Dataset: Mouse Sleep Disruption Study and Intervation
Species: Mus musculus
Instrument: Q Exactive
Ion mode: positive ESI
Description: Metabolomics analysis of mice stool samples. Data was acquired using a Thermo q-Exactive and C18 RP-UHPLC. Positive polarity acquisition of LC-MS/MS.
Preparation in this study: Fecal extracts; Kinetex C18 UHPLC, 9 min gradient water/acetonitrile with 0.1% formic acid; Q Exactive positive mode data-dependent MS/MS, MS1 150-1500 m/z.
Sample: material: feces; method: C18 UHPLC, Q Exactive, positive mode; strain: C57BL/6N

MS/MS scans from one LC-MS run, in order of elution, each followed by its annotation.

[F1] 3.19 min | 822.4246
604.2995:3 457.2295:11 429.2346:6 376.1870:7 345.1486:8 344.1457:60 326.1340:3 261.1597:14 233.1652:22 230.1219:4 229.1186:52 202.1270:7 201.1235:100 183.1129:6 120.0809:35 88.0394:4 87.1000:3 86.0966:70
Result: Likely formula C38H59N7O13 ([M+H]+, ion C38H60N7O13+). Likely class: Polypeptides.

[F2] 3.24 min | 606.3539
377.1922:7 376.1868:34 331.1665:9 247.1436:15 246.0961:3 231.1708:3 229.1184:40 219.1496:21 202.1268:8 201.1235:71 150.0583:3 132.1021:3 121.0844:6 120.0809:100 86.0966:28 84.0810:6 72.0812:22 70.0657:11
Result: Likely formula C30H47N5O8 ([M+H]+, ion C30H48N5O8+). Likely class: Carboxylic acids and derivatives.

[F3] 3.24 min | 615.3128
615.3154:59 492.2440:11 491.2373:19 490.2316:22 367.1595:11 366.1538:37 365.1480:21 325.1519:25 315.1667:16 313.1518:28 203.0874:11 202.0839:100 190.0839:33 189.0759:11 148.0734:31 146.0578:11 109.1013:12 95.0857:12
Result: Fragments: 492.2440 C26H35N3NaO5+, 491.2373 C28H36NaO6+, 148.0734 C7H11NNaO+, 146.0578 C7H9NNaO+, 109.1013 C8H13+, 95.0857 C7H11+. Likely formula C33H44N4O6 ([M+Na]+, ion C33H44N4NaO6+).
Ranked candidates for C33H44N4O6 [M+Na]+: Urobilinogen, CCC1=C(C)C(Cc2[nH]c(Cc3[nH]c(CC4NC(=O)C(C)=C4CC)c(C)c3CCC(=O)O)c(CCC(=O)O)c2C)NC1=O (43%); CCC1=C(C)C(Cc2[nH]c(Cc3[nH]c(CC4NC(=O)C(CC)=C4C)c(C)c3CCC(=O)O)c(CCC(=O)O)c2C)NC1=O (6%); CCC=C(C)C(Cc1[nH]c(C=C2N=C(CC3NC(=O)C(C)=C3CC)C(C)=C2CCC(=O)O)c(CCC(=O)O)c1C)NC=O (4%); other (47%)

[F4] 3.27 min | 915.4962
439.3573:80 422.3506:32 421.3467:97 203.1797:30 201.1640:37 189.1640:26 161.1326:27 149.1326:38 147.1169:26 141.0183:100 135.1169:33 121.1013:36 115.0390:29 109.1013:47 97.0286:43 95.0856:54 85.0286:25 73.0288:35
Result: Composition C46H75O18+; not identified further.

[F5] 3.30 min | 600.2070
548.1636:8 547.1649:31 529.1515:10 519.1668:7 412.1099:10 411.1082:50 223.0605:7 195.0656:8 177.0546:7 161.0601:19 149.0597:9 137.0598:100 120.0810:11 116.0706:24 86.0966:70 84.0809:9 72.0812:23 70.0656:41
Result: Composition C30H34NO12+; not identified further.

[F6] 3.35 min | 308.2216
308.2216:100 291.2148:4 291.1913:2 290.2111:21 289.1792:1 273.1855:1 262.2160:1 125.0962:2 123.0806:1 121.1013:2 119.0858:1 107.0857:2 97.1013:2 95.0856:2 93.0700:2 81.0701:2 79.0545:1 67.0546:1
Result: Composition C18H30NO3+; not identified further.

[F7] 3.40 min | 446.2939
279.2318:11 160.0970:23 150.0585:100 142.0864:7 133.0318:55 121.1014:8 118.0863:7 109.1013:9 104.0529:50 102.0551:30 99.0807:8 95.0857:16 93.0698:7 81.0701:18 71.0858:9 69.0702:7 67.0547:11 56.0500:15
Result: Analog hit: FA 17:1 amide of methionine | [M+H]+ | delta +46.0055 | +CH2O2. (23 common, 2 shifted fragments) So [M+H]+ of C23H43NO5S. The formula is firmer than the structure.

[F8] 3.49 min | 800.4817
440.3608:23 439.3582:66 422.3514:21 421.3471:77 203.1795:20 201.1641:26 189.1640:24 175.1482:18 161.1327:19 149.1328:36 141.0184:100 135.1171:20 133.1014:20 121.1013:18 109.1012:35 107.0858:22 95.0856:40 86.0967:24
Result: Assigned ions: 421.3471 C30H45O+, 141.0184 C6H5O4+. Composition C41H70NO14+; not identified further.

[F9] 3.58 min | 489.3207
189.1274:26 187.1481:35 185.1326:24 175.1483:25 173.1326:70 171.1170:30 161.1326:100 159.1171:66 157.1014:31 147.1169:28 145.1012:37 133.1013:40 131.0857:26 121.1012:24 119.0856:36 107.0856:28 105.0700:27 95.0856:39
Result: Assigned ions: 173.1326 C13H17+, 161.1326 C12H17+, 159.1171 C12H15+, 145.1012 C11H13+, 133.1013 C10H13+, 95.0856 C7H11+. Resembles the [M+H]+ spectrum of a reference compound (CC1CCC2(C(=O)O)CCC3(C)C(=CCC4C5(C)C(O)C(O)C(O)C(C)(C)C5CCC43C)C2C1(C)O, m/z 505.3524); the precursor differs by -CH4. 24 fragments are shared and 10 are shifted. So [M+H]+ of C29H44O6. The scaffold is a hypothesis.

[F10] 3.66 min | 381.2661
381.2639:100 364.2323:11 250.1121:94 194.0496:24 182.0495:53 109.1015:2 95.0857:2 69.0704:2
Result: Not annotated.

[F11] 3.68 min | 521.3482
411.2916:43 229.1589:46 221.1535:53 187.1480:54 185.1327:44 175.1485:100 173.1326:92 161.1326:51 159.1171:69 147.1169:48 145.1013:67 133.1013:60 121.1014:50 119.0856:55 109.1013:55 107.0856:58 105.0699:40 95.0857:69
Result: Main product ions: 175.1485 C13H19+, 173.1326 C13H17+, 159.1171 C12H15+. Likely formula C30H48O7 ([M+H]+, ion C30H49O7+).

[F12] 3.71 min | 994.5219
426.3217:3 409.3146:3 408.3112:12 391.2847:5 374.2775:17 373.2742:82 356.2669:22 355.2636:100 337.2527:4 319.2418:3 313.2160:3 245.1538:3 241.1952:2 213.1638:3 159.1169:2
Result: Composition C48H84NO16S2+; not identified further. Another ion of the same compound would help confirm this.

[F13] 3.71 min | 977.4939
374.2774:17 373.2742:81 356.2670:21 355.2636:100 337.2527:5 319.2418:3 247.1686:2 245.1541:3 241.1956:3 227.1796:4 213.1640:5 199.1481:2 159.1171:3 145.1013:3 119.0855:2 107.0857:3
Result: Fragment formulas: 373.2742 C24H37O3+, 355.2636 C24H35O2+. Composition C48H81O16S2+; not identified further. Likely class: Steroids and steroid derivatives.
Ranked candidates for C24H40O8S [2M+H]+: Cholic acid 3-sulfate, CC(CCC(=O)O)C1CCC2C3C(O)CC4CC(OS(=O)(=O)O)CCC4(C)C3CC(O)C12C (13%); other (87%)

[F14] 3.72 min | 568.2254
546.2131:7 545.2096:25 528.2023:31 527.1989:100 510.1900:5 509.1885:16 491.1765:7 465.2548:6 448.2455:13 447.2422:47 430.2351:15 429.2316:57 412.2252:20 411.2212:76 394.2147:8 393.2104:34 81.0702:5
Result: Unknown.

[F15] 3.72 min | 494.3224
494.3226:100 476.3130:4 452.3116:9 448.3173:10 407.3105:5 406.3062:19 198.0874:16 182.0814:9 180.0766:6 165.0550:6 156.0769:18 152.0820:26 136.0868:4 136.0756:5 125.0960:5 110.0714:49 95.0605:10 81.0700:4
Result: Likely formula C26H43N3O6 ([M+H]+, ion C26H44N3O6+). Likely class: Carboxylic acids and derivatives.
Ranked candidates for C26H43N3O6 [M+H]+: CC(=O)N(C(=O)CCCCCCCCCCCCCCCCC(=O)O)C(Cc1cnc[nH]1)C(=O)O (in silico) (17%); other (83%)

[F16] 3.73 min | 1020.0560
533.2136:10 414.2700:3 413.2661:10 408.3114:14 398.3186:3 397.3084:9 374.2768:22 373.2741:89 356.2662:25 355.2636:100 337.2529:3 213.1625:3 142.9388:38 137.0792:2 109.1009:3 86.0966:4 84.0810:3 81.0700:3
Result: Unknown.

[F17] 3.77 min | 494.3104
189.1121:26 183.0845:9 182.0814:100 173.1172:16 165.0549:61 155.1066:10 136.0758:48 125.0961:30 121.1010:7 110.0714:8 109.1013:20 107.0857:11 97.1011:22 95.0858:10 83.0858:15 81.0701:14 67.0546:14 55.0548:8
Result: Likely formula C27H43NO7 ([M+H]+, ion C27H44NO7+). Likely class: Carboxylic acids and derivatives.

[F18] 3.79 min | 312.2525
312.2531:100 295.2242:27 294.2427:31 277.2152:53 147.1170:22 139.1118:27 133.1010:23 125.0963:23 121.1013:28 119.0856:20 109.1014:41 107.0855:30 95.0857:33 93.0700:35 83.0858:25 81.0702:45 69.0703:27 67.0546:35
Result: Peaks explained: 277.2152 C18H29O2+, 109.1014 C8H13+, 81.0702 C6H9+. Composition C18H34NO3+; not identified further.

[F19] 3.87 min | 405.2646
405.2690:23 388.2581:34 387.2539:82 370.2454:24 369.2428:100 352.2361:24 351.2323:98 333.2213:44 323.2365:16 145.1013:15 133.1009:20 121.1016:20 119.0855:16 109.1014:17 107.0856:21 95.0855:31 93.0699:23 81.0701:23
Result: Fragment formulas: 387.2539 C24H35O4+, 369.2428 C24H33O3+, 351.2323 C24H31O2+, 333.2213 C24H29O+. Composition C24H37O5+; not identified further. Likely class: Steroids and steroid derivatives.

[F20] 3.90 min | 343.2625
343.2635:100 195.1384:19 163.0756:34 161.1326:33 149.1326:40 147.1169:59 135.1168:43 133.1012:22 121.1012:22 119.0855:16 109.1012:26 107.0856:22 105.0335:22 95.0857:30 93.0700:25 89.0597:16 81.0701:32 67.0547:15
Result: Composition C23H35O2+; not identified further. Likely class: Steroids and steroid derivatives.
Ranked candidates: CC(CCC(=O)O)C1CCC2C3CC=C4CC(O)CCC4C3CCC12C as [M+H-H2O]+ (11%); CC12CCC=CC1C=CC1C2CCC2(C)C(CCCC(=O)O)CCC12 as [M+H]+ (7%); other (82%)

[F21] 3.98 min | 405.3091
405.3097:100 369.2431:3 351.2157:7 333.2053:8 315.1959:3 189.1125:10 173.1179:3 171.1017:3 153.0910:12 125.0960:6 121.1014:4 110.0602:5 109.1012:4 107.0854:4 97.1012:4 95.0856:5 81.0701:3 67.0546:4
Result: Likely formula C22H42N2O3 ([M+Na]+, ion C22H42N2NaO3+). Another ion of the same compound would help confirm this.

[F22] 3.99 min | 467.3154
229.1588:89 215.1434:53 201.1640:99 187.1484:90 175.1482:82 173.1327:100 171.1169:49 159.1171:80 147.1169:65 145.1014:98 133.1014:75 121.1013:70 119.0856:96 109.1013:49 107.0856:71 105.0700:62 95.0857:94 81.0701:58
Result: Level 3: related to the [M+H-H2O]+ ion of Asiatic Acid, CC1CCC2(C(=O)O)CCC3(C)C(=CCC4C5(C)CC(O)C(O)C(C)(CO)C5CCC43C)C2C1C, with -H4 (-4.0313 Da). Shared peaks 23, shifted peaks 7. Ion formula C30H43O4+. The link is tentative.

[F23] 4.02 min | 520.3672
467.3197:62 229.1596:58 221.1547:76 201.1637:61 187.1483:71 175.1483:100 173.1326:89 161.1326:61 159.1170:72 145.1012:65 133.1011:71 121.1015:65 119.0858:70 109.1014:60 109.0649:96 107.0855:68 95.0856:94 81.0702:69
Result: Fragments: 175.1483 C13H19+, 109.0649 C7H9O+, 95.0856 C7H11+. Likely formula C30H46O6 ([M+NH4]+, ion C30H50NO6+). Likely class: Prenol lipids.
Ranked candidates for C30H46O6 [M+NH4]+: ilexgeninA, CC1CCC2(C(=O)O)CCC3(C)C(=CCC4C5(C)CCC(O)C(C)(C(=O)O)C5CCC43C)C2C1(C)O (11%); 1-Hydroxy-2-oxopomolic acid, CC1CCC2(C(=O)O)CCC3(C)C(=CCC4C5(C)C(O)C(=O)C(O)C(C)(C)C5CCC43C)C2C1(C)O (7%); other (82%)

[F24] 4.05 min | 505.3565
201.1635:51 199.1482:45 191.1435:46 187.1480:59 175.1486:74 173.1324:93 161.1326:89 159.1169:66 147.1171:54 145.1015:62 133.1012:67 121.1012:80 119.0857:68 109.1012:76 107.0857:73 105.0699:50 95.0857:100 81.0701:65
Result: Main product ions: 173.1324 C13H17+, 161.1326 C12H17+, 95.0857 C7H11+. Composition C30H49O6+; not identified further. Likely class: Prenol lipids.

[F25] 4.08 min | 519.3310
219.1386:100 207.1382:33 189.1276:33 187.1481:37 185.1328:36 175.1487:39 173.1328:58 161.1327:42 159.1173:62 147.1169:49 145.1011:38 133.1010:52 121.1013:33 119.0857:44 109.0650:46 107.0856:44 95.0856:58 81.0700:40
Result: Likely formula C30H46O7 ([M+H]+, ion C30H47O7+).

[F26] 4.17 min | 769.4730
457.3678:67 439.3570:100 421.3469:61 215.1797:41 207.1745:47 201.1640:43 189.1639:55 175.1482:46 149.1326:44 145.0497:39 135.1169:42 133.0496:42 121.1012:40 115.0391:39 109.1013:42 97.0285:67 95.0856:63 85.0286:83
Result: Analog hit: Cauloside C | CC1(C)CCC2(C(=O)O)CCC3(C)C(=CCC4C5(C)CCC(OC6OCC(O)C(O)C6OC6OC(CO)C(O)C(O)C6O)C(C)(CO)C5CCC43C)C2C1 | [M+H]+ | delta +2.0157 | +H2. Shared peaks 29, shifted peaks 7. Likely C41H68O13, observed as [M+H]+. Treat the relationship as a lead only.

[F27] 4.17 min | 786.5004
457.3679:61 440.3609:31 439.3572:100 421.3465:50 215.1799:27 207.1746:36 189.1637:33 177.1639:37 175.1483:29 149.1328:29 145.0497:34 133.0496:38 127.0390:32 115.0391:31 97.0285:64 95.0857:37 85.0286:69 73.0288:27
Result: Likely formula C41H68O13 ([M+NH4]+, ion C41H72NO13+). Likely class: Prenol lipids.

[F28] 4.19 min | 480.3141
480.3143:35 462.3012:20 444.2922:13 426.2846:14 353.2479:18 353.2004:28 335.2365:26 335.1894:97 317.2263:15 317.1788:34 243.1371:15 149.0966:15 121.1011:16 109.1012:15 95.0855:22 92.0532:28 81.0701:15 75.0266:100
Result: Likely formula C27H45NO4S ([M+H]+, ion C27H46NO4S+). Likely class: Steroids and steroid derivatives.
Ranked candidates for C27H45NO4S [M+H]+: CSCCNC(=O)CCC(C)C1CCC2C3C(O)CC4CC(O)CCC4(C)C3CC(=O)C12C (in silico) (22%); other (78%)

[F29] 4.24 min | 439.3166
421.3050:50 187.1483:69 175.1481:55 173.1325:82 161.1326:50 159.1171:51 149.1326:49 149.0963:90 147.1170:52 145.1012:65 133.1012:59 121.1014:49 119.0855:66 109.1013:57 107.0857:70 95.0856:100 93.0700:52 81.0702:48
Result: Composition C29H43O3+; not identified further.
